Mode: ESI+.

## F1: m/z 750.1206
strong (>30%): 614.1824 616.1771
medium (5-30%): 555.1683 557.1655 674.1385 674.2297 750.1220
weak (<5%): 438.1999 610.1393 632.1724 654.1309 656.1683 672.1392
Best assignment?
Unassigned. tR 49 s.

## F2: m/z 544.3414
strong (>30%): 184.0734 [C5H15NO4P+] 544.3393 [precursor]
medium (5-30%): 526.3291 [C28H49NO6P+ (H2O lost)]
weak (<5%): 86.0977 125.0000 520.3420 542.6240
What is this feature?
Ion C28H51NO7P+, likely [M+H]+ of C28H50NO7P; structure open. tR 69 s.

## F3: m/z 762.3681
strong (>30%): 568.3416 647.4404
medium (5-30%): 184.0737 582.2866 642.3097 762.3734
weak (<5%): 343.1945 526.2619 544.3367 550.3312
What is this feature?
Unknown. tR 72 s.

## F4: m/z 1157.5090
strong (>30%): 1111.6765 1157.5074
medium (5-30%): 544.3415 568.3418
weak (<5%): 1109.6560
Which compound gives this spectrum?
Unknown. tR 77 s.

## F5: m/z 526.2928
strong (>30%): 385.2741 [C25H37O3+] 526.2954 [precursor]
medium (5-30%): 508.2844 [C27H43NO6P+ (H2O lost)] 508.3394 524.2744 524.3491
weak (<5%): 62.0637 145.1000 184.0729 [C5H15NO4P+] 186.0779 311.2394 354.2799 [C24H36NO+] 463.2196 467.2740 481.2332 [C25H38O7P+ (C2H7N lost)] 483.2498 490.3267 524.6453
Identity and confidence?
The ion is C27H45NO7P+. Likely class: Glycerophospholipids. tR 81 s.

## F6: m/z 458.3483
strong (>30%): 315.1802 [C16H27O6+] 441.3210 [C25H45O6+ (NH3 lost)] 458.3462 [precursor]
medium (5-30%): 165.0905 [C10H13O2+] 209.1176 [C12H17O3+] 217.0175 247.2051 [C17H27O+] 291.2317
weak (<5%): 89.0612 121.0659 133.0863 147.0785 177.1124 227.1286 335.2571 411.0461 411.2495
Identity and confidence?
The ion is C25H48NO6+. tR 88 s.

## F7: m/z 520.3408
strong (>30%): 184.0735 [C5H15NO4P+] 520.3388 [precursor]
medium (5-30%): 104.1080 [C5H14NO+] 459.2486 502.3296 [C26H49NO6P+ (H2O lost)] 518.3223
weak (<5%): 86.0977 258.1093 313.2738 [C19H37O3+] 337.2730 [C21H37O3+] 443.2552 461.2550 518.6972
What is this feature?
Level 3: LPC 18:2 | C26H50NO7P | [M+H]+. The chain is known only by its carbons and double bonds. tR 89 s.

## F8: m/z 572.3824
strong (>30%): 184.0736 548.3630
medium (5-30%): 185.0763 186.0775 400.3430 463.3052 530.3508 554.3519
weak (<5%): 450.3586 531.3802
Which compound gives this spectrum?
Unassigned. tR 91 s.

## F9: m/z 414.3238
strong (>30%): 271.1545 [C14H23O5+] 397.2944 [C23H41O5+ (NH3 lost)] 414.3205 [precursor]
medium (5-30%): 89.0616 121.0635 165.0901 177.1131 209.1176 [C12H17O3+] 247.2064
weak (<5%): 57.0726 71.0862 [C5H11+] 85.1027 133.0877 147.0788 183.0991 397.1869 397.2701
What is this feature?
Ion C23H44NO5+, likely [M+NH4]+ of C23H40O5; structure open. tR 93 s.
Chance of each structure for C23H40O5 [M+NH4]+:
0.43 CCCCCCC(C)(C)c1ccc(OCCOCCOCCOCCO)cc1
0.14 nonoxynol 4, CCCCCCCCCc1ccc(OCCOCCOCCOCCO)cc1
0.03 CCCCCC(C)(CC)c1ccc(OCCOCCOCCOCCO)cc1
0.40 other

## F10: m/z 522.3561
strong (>30%): 184.0733 [C5H15NO4P+] 522.3555 [precursor]
medium (5-30%): 504.3452 [C26H51NO6P+ (H2O lost)]
weak (<5%): 86.0982 125.0005 520.7081
Which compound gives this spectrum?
The ion is C26H53NO7P+. Likely class: Glycerophospholipids. tR 94 s.

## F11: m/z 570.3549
strong (>30%): 570.3568 [precursor]
medium (5-30%): 184.0746 [C5H15NO4P+] 515.3141 [C27H48O7P+ (C3H5N lost)] 552.3473 [C30H51NO6P+ (H2O lost)]
weak (<5%): 86.0983 104.1087 258.1118 371.2294 387.2907 498.3484 556.4448 568.5563
Which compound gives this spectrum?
Lipid: LPC 22:5 (C30H52NO7P, [M+H]+). tR 96 s.

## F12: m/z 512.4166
strong (>30%): 327.2027 [C14H31O8+] 512.4172 [precursor]
medium (5-30%): 89.0609 [C4H9O2+] 133.0862 [C6H13O3+] 177.1121 [C8H17O4+] 443.2737 495.3907 [C26H55O8+ (NH3 lost)] 499.3480 502.3483
weak (<5%): 221.1377 239.1489 283.1758 [C12H27O7+] 426.3610 478.3309 481.3385 485.3468 500.3518
What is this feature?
Ion C26H58NO8+, likely [M+NH4]+ of C26H54O8; structure open. tR 99 s.
Chance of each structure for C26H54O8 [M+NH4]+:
0.18 Dodecylheptaglycol, CCCCCCCCCCCCOCCOCCOCCOCCOCCOCCOCCO
0.04 CCCCCCCCCCC(C)OCCOCCOCCOCCOCCOCCOCCO (in silico)
0.78 other

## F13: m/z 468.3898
strong (>30%): 283.1762 [C12H27O7+] 468.3908 [precursor]
medium (5-30%): 89.0609 133.0860 177.1123 451.3638 [C24H51O7+ (NH3 lost)]
weak (<5%): 195.1233 239.1495
What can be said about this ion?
Ion C24H54NO7+, likely [M+NH4]+ of C24H50O7; structure open. tR 101 s.
Chance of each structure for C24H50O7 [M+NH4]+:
0.45 Hexaethylene glycol monododecyl ether, CCCCCCCCCCCCOCCOCCOCCOCCOCCOCCO
0.04 CCCCCCCCCCC(C)OCCOCCOCCOCCOCCOCCO (in silico)
0.03 CCCCCCCC(CCCC)OCCOCCOCCOCCOCCOCCO
0.48 other

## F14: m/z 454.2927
strong (>30%): 313.2748 [C19H37O3+] 436.2841 [C21H43NO6P+ (H2O lost)] 454.2935 [precursor]
medium (5-30%): 282.2806 [C18H36NO+] 393.2426 [C19H38O6P+ (C2H7NO lost)]
weak (<5%): 62.0629 155.0109 216.0639
What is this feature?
Level 3: LPE 16:0 | C21H44NO7P | [M+H]+. tR 103 s.

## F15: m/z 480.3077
strong (>30%): 313.2749 [C19H37O3+] 339.2902 [C21H39O3+] 454.2926 [C21H45NO7P+ (C2H2 lost)] 480.3084 [precursor]
medium (5-30%): 282.2807 [C18H36NO+] 393.2378 436.2832 [C21H43NO6P+ (C2H4O lost)]
weak (<5%): 338.2266 452.8609
What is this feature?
Fragments are those of a lysophosphatidylethanolamine. Mass fits LPE 18:1, C23H46NO7P, as [M+H]+. The chain is known only by its carbons and double bonds. tR 103 s.

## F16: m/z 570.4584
strong (>30%): 371.2287 [C16H35O9+] 570.4583 [precursor]
medium (5-30%): 133.0862 [C6H13O3+] 177.1120 [C8H17O4+] 482.3622 511.2796 513.2254 553.4319 [C29H61O9+ (NH3 lost)]
weak (<5%): 89.0612 184.0725 221.1387 250.9944 265.1655 269.0053 283.1750 319.1953 327.2012 [C14H31O8+] 512.3614 513.3671
What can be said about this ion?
Ion C29H64NO9+, likely [M+NH4]+ of C29H60O9; structure open. tR 114 s.
Chance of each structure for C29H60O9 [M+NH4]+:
0.23 CCCCCCCCCCCC(C)OCCOCCOCCOCCOCCOCCOCCOCCO
0.06 CCCCCCCCCCCCCOCCOCCOCCOCCOCCOCCOCCOCCO
0.03 CCCCCCC(CCCCCC)OCCOCCOCCOCCOCCOCCOCCOCCO (in silico)
0.68 other

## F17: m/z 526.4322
strong (>30%): 327.2029 [C14H31O8+] 526.4319 [precursor]
medium (5-30%): 89.0612 133.0866 177.1126 509.4057 [C27H57O8+ (NH3 lost)]
weak (<5%): 221.1390 239.1503 [C10H23O6+] 283.1768 438.2984 438.3801 453.1221 509.1861 524.7734
Annotation?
Ion C27H60NO8+, likely [M+NH4]+ of C27H56O8; structure open. tR 122 s.

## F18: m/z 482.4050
strong (>30%): 283.1765 [C12H27O7+] 482.4061 [precursor]
medium (5-30%): 89.0609 133.0865 177.1125 465.3801 [C25H53O7+ (NH3 lost)]
weak (<5%): 195.1235 239.1495 353.1903
Best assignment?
Ion C25H56NO7+, likely [M+NH4]+ of C25H52O7; structure open. tR 123 s.
Chance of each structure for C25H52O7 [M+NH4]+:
0.22 CCCCCCCCCCCCCOCCOCCOCCOCCOCCOCCO
0.10 CCCCCCCCCCCC(C)OCCOCCOCCOCCOCCOCCO (in silico)
0.68 other

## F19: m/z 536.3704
strong (>30%): 536.3723 [precursor]
medium (5-30%): 184.0734 [C5H15NO4P+] 509.1851 509.3797 518.3624 [C27H53NO6P+ (H2O lost)]
weak (<5%): 104.1078 [C5H14NO+] 223.0528 [C11H12O3P+] 258.1111 321.0300 335.1780 353.3073 397.0589 440.3884 448.9940 453.1244 508.3777 [C26H55NO6P+ (CO lost)] 534.6814
What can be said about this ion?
Lipid: LPC 19:1 (C27H54NO7P, [M+H]+). Double-bond position and branching are not determined. tR 127 s.

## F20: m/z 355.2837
strong (>30%): 245.2265 [C18H29+] 263.2375 [C18H31O+ (C3H8O3 lost)] 337.2748 [C21H37O3+ (H2O lost)] 355.2845 [precursor]
medium (5-30%): 67.0557 81.0718 95.0879 109.1023 [C8H13+] 149.1344 161.1327 [C12H17+] 163.1498 165.1642 [C12H21+] 175.1464 263.1295 295.1960 313.2060 331.2148
weak (<5%): 121.1022 [C9H13+] 123.1172 [C9H15+] 133.1016 [C10H13+] 135.1164 [C10H15+] 137.1333 [C10H17+] 147.1158 151.1487 [C11H19+] 165.1257 179.1802 [C13H23+] 189.1648 [C14H21+] 203.1819
Annotation?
Ion C21H39O4+, likely [M+H]+ of C21H38O4; structure open. tR 131 s.

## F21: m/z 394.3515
strong (>30%): 195.1235 [C8H19O5+] 377.3280 [C21H45O5+ (NH3 lost)]
medium (5-30%): 89.0608 133.0865 177.1121 295.1962 313.2067 355.2855 377.2671 394.3551 [precursor]
weak (<5%): 151.0969 263.2390 331.2182 337.2751 377.1988
What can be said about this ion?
Ion C21H48NO5+, likely [M+NH4]+ of C21H44O5; structure open. Likely class: Organooxygen compounds. tR 131 s.
Chance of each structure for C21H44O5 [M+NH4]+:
0.26 2-[2-[2-(2-tridecoxyethoxy)ethoxy]ethoxy]ethanol, CCCCCCCCCCCCCOCCOCCOCCOCCO
0.03 2-[2-[2-[2-(11-methyldodecoxy)ethoxy]ethoxy]ethoxy]ethanol, CC(C)CCCCCCCCCCOCCOCCOCCOCCO
0.71 other

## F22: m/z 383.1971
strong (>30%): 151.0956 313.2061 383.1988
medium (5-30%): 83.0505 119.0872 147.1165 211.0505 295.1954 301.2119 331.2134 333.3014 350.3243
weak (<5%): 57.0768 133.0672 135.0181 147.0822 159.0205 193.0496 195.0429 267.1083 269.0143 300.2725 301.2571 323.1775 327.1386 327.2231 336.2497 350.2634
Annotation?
Unassigned. tR 136 s.

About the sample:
Organism or sample type: Mus musculus
Treatment: Mediterranean diet (maternal)
Material: plasma
Method: QTOF positive mode
Time: 10.1 months of age
Project: Metabolomics Workbench ST000779 - GNPS - Lipidomics pilot project for mice exposure to bisphenol A and high fat diets
Keywords: Metabolomics Workbench, ST000779, MS analysis
Repository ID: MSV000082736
